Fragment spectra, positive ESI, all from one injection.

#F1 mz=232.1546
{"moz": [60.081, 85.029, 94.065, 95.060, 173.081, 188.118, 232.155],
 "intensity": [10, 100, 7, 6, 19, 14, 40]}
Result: The ion is C11H22NO4+. tR 0.6 min.
Peak formulas, by exact mass: 60.081 C3H10N+ | 85.029 C4H5O2+ | 94.065 C6H8N+ | 173.081 C8H13O4+ (loss of C3H9N) | 232.155 C11H22NO4+ (precursor)

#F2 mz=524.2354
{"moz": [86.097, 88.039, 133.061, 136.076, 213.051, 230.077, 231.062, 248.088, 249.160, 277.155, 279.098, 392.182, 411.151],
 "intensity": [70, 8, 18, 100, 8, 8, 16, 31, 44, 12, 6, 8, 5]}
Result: Likely formula C23H33N5O9 ([M+H]+, ion C23H34N5O9+). Likely class: Polypeptides. tR 0.5 min.
Peak formulas, by exact mass: 86.097 C5H12N+ | 88.039 C3H6NO2+ | 133.061 C4H9N2O3+ | 136.076 C8H10NO+ | 213.051 C8H9N2O5+ | 230.077 C8H12N3O5+ | 231.062 C8H11N2O6+ | 248.088 C8H14N3O6+ | 249.160 C14H21N2O2+ | 277.155 C15H21N2O3+ | 279.098 C13H15N2O5+ | 392.182 C19H26N3O6+ | 411.151 C17H23N4O8+

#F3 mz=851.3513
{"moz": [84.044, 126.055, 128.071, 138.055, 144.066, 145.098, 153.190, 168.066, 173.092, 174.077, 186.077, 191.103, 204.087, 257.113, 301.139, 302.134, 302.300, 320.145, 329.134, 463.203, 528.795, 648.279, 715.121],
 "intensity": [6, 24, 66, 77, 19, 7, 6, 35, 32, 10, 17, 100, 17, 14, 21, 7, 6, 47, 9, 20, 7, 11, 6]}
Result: Likely formula C34H54N6O19 ([M+H]+, ion C34H55N6O19+). Likely class: Carboxylic acids and derivatives. tR 0.5 min.
Possible structures for C34H54N6O19 [M+H]+ (probability): (NAG)(anNAM)-Aem, CC(=O)NC1C(OC2C3COC(O3)C(NC(C)=O)C2OC(C)C(=O)NC(C)C(=O)NC(CCC(=O)NC(CCCC(N)C(=O)O)C(=O)O)C(=O)O)OC(CO)C(O)C1O (0.06) | CC(=O)NC1C(OC2C3COC(O3)C(NC(C)=O)C2OC(C)C(=O)NC(C)C(=O)NC(CCC(=O)O)C(=O)NC(CCCC(N)C(=O)O)C(=O)O)OC(CO)C(O)C1O (0.05) | something else (0.89)
Peak formulas, by exact mass: 84.044 C4H6NO+ | 126.055 C6H8NO2+ | 128.071 C6H10NO2+ | 138.055 C7H8NO2+ | 144.066 C6H10NO3+ | 145.098 C6H13N2O2+ | 168.066 C8H10NO3+ | 173.092 C7H13N2O3+ | 186.077 C8H12NO4+ | 191.103 C7H15N2O4+ | 204.087 C8H14NO5+ | 257.113 C11H17N2O5+ | 301.139 C13H21N2O6+ | 320.145 C12H22N3O7+ | 329.134 C14H21N2O7+

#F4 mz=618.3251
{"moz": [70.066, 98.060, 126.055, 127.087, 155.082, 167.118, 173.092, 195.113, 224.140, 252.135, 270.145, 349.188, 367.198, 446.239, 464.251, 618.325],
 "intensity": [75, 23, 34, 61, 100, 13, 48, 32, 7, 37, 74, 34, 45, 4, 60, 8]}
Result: Likely formula C29H43N7O8 ([M+H]+, ion C29H44N7O8+). Likely class: Polypeptides. tR 0.8 min.
Possible structures for C29H43N7O8 [M+H]+ (probability): NCC(=O)N1CCCC1C(=O)N1CCCC1C(=O)N1CCCC1C(=O)N1CCCC1C(=O)N1CCCC1C(=O)NCC(=O)O (in silico) (0.20) | something else (0.80)
Peak formulas, by exact mass: 70.066 C4H8N+ | 98.060 C5H8NO+ | 126.055 C6H8NO2+ | 127.087 C6H11N2O+ | 155.082 C7H11N2O2+ | 167.118 C9H15N2O+ | 173.092 C7H13N2O3+ | 195.113 C10H15N2O2+ | 224.140 C11H18N3O2+ | 252.135 C12H18N3O3+ | 270.145 C12H20N3O4+ | 349.188 C17H25N4O4+ | 367.198 C17H27N4O5+ | 446.239 C22H32N5O5+ | 464.251 C22H34N5O6+ | 618.325 C29H44N7O8+ (precursor)

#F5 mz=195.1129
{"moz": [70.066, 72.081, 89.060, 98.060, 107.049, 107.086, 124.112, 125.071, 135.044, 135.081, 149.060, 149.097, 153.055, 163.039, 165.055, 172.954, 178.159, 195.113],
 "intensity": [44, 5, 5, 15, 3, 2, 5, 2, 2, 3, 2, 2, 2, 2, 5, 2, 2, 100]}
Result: The ion is C10H15N2O2+. tR 0.6 min.
Peak formulas, by exact mass: 70.066 C4H8N+ | 72.081 C4H10N+ | 98.060 C5H8NO+ (loss of C5H7NO) | 107.049 C7H7O+ (loss of C3H8N2O) | 107.086 C8H11+ (loss of C2H4N2O2) | 124.112 C8H14N+ (loss of C2HNO2) | 125.071 C6H9N2O+ (loss of C4H6O) | 135.044 C8H7O2+ (loss of C2H8N2) | 135.081 C9H11O+ (loss of CH4N2O) | 149.060 C9H9O2+ (loss of CH6N2) | 195.113 C10H15N2O2+ (precursor)

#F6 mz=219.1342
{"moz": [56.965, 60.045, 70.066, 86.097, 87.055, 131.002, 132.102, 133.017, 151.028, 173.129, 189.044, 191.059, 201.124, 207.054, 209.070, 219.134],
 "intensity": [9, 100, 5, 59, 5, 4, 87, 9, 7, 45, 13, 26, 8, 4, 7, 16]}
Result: Putatively Serylleucine (C9H18N2O4, [M+H]+): CC(C)CC(NC(=O)C(N)CO)C(=O)O No standard was run, so an isomer is possible. tR 0.6 min.
Peak formulas, by exact mass: 60.045 C2H6NO+ | 70.066 C4H8N+ | 86.097 C5H12N+ | 87.055 C3H7N2O+ | 132.102 C6H14NO2+ (loss of C3H5NO2) | 173.129 C8H17N2O2+ (loss of CH2O2) | 201.124 C9H17N2O3+ (loss of H2O) | 219.134 C9H19N2O4+ (precursor)

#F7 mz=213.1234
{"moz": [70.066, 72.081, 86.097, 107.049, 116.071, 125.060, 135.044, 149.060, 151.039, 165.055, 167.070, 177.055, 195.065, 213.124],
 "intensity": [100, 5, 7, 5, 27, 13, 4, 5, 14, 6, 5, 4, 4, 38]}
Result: The ion is C10H17N2O3+. tR 0.6 min.
Peak formulas, by exact mass: 70.066 C4H8N+ | 72.081 C4H10N+ | 86.097 C5H12N+ | 107.049 C7H7O+ | 116.071 C5H10NO2+ (loss of C5H7NO) | 125.060 C7H9O2+ (loss of C3H8N2O) | 135.044 C8H7O2+ (loss of C2H10N2O) | 149.060 C9H9O2+ (loss of CH8N2O) | 167.070 C9H11O3+ (loss of CH6N2) | 213.124 C10H17N2O3+ (precursor)

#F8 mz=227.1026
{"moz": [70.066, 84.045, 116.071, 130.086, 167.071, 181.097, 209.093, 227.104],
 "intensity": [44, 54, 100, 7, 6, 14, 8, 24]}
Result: Putatively PyroGlu-Pro (C10H14N2O4, [M+H]+): O=C(C1CCC(=O)N1)N1CCCC1C(=O)O. Compound class: Carboxylic acids and derivatives. tR 0.5 min.
Peak formulas, by exact mass: 70.066 C4H8N+ pyrrolinium (proline/pyrrolidine immonium) | 84.045 C4H6NO+ | 116.071 C5H10NO2+ | 181.097 C9H13N2O2+ (loss of CH2O2) | 209.093 C10H13N2O3+ (loss of H2O) | 227.104 C10H15N2O4+ (precursor)

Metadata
Organism or sample type: Homo sapiens
Instrument: Q Exactive
Preparation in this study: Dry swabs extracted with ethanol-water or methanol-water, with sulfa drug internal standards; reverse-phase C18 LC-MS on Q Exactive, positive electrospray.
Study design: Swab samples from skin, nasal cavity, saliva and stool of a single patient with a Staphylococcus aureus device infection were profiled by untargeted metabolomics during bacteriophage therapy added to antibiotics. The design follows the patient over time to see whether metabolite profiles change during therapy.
This injection: method: C18 reverse phase, positive ESI, Q Exactive; clinical group: Staphylococcus aureus device infection; treatment: bacteriophage therapy with antibiotics; extract: methanol-water (4:1); material: saliva swab; time: day 33
Study: Bacteriophage
Tags: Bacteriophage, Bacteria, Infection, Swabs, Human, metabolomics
